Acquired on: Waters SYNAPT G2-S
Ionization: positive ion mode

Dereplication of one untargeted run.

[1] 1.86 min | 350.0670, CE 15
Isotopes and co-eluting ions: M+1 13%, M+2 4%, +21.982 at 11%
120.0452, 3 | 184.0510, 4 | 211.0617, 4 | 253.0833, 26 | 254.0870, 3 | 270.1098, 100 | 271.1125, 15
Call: C12H12N7O4S+; most likely C12H11N7O4S as [M+H]+. No structure assigned.
Annotated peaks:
253.0833 C12H9N6O+ (loss of H3NO3S)
270.1098 C12H12N7O+ (loss of SO3)
Ranked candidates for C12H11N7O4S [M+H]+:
Hydroxytriamterene sulfate, Nc1nc(N)c2nc(-c3ccc(OS(=O)(=O)O)cc3)c(N)nc2n1: 48%
not listed: 52%

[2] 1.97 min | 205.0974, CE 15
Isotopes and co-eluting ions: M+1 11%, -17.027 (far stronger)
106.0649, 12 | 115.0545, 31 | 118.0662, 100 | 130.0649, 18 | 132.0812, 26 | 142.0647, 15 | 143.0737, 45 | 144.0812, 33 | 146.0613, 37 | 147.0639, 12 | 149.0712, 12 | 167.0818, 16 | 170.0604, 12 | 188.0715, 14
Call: C11H12N2O2, [M+H]+: Tryptophan or an isomer (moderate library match). c1ccc2c(CC(N)C(=O)O)c[nH]c2c1.
Annotated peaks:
115.0545 C9H7+ (loss of C2H6N2O2)
118.0662 C8H8N+ (loss of C3H5NO2)
130.0649 C9H8N+ (loss of C2H5NO2)
132.0812 C9H10N+ (loss of C2H3NO2)
142.0647 C10H8N+ (loss of CH5NO2)
144.0812 C10H10N+ (loss of CH3NO2)
146.0613 C9H8NO+ (loss of C2H5NO)
170.0604 C11H8NO+ (loss of H2O + NH3)
188.0715 C11H10NO2+ (loss of NH3)

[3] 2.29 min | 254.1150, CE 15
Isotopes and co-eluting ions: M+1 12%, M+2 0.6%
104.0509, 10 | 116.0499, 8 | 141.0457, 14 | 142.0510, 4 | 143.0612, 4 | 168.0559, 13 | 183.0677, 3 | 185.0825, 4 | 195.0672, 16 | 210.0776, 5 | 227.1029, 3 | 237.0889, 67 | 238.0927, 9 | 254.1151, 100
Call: Triamterene, C12H11N7, [M+H]+, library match (level 2). SMILES n1c(-c2ccccc2)c(N)nc2nc(N)nc(N)c12. (Organoheterocyclic compounds / Pteridines and derivatives).
Annotated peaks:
104.0509 C7H6N+
116.0499 C8H6N+
141.0457 C9H5N2+
143.0612 C9H7N2+
168.0559 C10H6N3+ (loss of C2H6N4)
183.0677 C10H7N4+ (loss of C2H5N3)
185.0825 C10H9N4+ (loss of C2H3N3)
195.0672 C11H7N4+ (loss of CH5N3)
210.0776 C11H8N5+ (loss of CH4N2)
227.1029 C11H11N6+ (loss of HCN)
237.0889 C12H9N6+ (loss of NH3)
254.1151 C12H12N7+ (precursor)

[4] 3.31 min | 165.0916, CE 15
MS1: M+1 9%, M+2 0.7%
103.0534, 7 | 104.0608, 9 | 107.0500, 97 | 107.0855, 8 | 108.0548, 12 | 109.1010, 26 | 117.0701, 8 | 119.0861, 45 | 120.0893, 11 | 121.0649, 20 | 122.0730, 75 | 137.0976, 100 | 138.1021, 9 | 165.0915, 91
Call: Composition C10H13O2+; not identified further.
Annotated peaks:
103.0534 C8H7+ (loss of C2H6O2)
107.0500 C7H7O+ (loss of C3H6O)
107.0855 C8H11+ (loss of C2H2O2)
109.1010 C8H13+ (loss of C2O2)
117.0701 C9H9+ (loss of CH4O2)
119.0861 C9H11+ (loss of CH2O2)
121.0649 C8H9O+ (loss of C2H4O)
137.0976 C9H13O+ (loss of CO)
165.0915 C10H13O2+ (precursor)

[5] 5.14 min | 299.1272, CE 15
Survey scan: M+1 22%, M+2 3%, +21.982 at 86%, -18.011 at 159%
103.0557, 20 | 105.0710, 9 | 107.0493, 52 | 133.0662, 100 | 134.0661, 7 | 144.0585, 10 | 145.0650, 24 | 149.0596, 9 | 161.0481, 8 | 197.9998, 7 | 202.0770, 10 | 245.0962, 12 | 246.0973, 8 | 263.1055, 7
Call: Composition C18H19O4+; not identified further.
Annotated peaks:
103.0557 C8H7+
105.0710 C8H9+
107.0493 C7H7O+
133.0662 C9H9O+
145.0650 C10H9O+
149.0596 C9H9O2+
245.0962 C18H13O+ (loss of 3 H2O)
263.1055 C18H15O2+ (loss of 2 H2O)
Ranked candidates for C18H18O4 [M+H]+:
Enterolactone, O=C1OCC(Cc2cccc(O)c2)C1Cc1cccc(O)c1: 34%
3,4-bis[(4-hydroxyphenyl)methyl]oxolan-2-one, O=C1OCC(Cc2ccc(O)cc2)C1Cc1ccc(O)cc1: 9%
not listed: 57%

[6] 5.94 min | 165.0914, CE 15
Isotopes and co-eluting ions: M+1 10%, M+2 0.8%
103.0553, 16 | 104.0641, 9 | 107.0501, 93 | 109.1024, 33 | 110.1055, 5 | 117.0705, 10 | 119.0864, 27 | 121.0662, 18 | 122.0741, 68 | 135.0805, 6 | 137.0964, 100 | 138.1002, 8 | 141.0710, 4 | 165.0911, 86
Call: Composition C10H13O2+; not identified further.
Annotated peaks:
103.0553 C8H7+ (loss of C2H6O2)
107.0501 C7H7O+ (loss of C3H6O)
109.1024 C8H13+ (loss of C2O2)
117.0705 C9H9+ (loss of CH4O2)
119.0864 C9H11+ (loss of CH2O2)
121.0662 C8H9O+ (loss of C2H4O)
135.0805 C9H11O+ (loss of CH2O)
137.0964 C9H13O+ (loss of CO)
165.0911 C10H13O2+ (precursor)

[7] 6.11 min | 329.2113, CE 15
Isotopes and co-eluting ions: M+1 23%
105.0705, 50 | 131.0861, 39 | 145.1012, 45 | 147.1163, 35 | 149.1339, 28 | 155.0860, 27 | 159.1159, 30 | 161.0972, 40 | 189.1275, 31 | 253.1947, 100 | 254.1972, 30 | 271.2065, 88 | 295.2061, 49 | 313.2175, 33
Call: Composition C21H29O3+; not identified further.
Annotated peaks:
105.0705 C8H9+
131.0861 C10H11+
145.1012 C11H13+
147.1163 C11H15+
149.1339 C11H17+
155.0860 C12H11+
159.1159 C12H15+
161.0972 C11H13O+
189.1275 C13H17O+
253.1947 C19H25+ (loss of C2H4O3)
271.2065 C19H27O+ (loss of C2H2O2)

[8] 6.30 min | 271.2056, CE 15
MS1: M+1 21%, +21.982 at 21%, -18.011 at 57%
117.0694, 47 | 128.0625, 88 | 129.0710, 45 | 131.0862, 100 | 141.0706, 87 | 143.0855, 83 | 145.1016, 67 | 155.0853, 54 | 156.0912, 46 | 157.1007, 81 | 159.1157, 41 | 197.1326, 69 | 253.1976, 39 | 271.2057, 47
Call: Composition C19H27O+; not identified further.
Annotated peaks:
117.0694 C9H9+
129.0710 C10H9+
131.0862 C10H11+
141.0706 C11H9+
143.0855 C11H11+
145.1016 C11H13+
155.0853 C12H11+
157.1007 C12H13+
159.1157 C12H15+
197.1326 C15H17+ (loss of C4H10O)
271.2057 C19H27O+ (precursor)
Ranked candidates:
Dehydroepiandrosterone, CC12CCC3C(CC=C4CC(O)CCC43C)C1CCC2=O as [M+H-H2O]+: 30%
CC12CCC3C(=CC=C4CCCCC43C)C1CCC2=O as [M+H]+: 24%
C=C1CC2(C)C(=O)CCC2C2CCC3=CCCCC3C12 as [M+H]+: 7%
CC12CCC=C1C1=C(CC2)C2(C)CCC(=O)CC2CC1 as [M+H]+ (in silico): 4%
not listed: 35%

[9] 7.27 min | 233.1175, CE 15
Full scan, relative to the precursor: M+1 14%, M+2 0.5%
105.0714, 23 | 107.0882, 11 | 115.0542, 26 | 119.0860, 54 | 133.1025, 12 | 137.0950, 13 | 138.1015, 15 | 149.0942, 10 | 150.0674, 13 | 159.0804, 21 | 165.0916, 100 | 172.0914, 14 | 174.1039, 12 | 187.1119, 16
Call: Composition C14H17O3+; not identified further.
Annotated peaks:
105.0714 C8H9+
115.0542 C9H7+
119.0860 C9H11+
133.1025 C10H13+
137.0950 C9H13O+ (loss of C5H4O2)
159.0804 C11H11O+ (loss of C3H6O2)
165.0916 C10H13O2+ (loss of C4H4O)
187.1119 C13H15O+ (loss of CH2O2)

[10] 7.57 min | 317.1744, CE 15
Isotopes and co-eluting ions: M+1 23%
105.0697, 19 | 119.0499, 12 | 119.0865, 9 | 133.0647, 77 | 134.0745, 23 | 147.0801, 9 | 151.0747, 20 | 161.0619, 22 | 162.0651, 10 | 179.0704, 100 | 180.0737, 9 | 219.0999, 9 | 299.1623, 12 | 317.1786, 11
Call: Composition C19H25O4+; not identified further.
Annotated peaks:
105.0697 C8H9+
119.0499 C8H7O+
119.0865 C9H11+
133.0647 C9H9O+
147.0801 C10H11O+
151.0747 C9H11O2+
179.0704 C10H11O3+
219.0999 C13H15O3+ (loss of C6H10O)
299.1623 C19H23O3+ (loss of H2O)
317.1786 C19H25O4+ (precursor)
